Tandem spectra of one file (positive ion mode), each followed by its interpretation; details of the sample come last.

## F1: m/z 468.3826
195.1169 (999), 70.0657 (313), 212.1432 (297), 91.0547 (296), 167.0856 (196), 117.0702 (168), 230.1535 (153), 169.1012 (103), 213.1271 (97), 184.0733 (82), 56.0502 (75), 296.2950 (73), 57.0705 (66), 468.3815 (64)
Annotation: Main product ions: 212.1432 C15H18N+, 195.1169 C15H15+, 91.0547 C7H7+, 70.0657 C4H8N+. Best ion formula, uncertain: C31H50NO2+. (p = 0.74). Eluted at 3.5 min.

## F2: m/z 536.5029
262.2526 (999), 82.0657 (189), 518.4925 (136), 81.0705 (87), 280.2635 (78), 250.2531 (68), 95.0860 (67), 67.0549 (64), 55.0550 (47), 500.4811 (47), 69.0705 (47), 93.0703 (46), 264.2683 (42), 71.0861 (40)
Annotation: Assigned ions: 518.4925 C34H64NO2+, 262.2526 C18H32N+, 82.0657 C5H8N+. Ion C34H66NO3+, likely [M+H]+ of C34H65NO3; structure open. Class: Sphingolipids. (p = 0.98). Eluted at 3.7 min.

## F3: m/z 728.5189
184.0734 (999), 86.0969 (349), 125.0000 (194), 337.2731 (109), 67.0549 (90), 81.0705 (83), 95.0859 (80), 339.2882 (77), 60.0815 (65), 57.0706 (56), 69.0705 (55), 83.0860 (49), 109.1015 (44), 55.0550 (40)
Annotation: Fragment formulas: 337.2731 C21H37O3+, 184.0734 C5H15NO4P+, 125.0000 C2H6O4P+, 86.0969 C5H12N+, 81.0705 C6H9+, 67.0549 C5H7+. Lipid: PC 32:3 (C40H74NO8P, [M+H]+). Eluted at 3.5 min.

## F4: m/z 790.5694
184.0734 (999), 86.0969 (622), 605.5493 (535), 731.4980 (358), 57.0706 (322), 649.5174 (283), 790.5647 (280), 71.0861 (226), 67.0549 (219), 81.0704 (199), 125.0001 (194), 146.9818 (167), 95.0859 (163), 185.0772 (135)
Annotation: Composition C44H82NNaO7P+; not identified further. Another ion of the same compound would help confirm this. (p = 0.91). Eluted at 4.4 min.

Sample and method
Source: Golden Syrian hamster
Mass spectrometer: Q Exactive Plus
Method: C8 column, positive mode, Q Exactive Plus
Material: spleen
Treatment: antibiotics
Health: uninfected
Dataset: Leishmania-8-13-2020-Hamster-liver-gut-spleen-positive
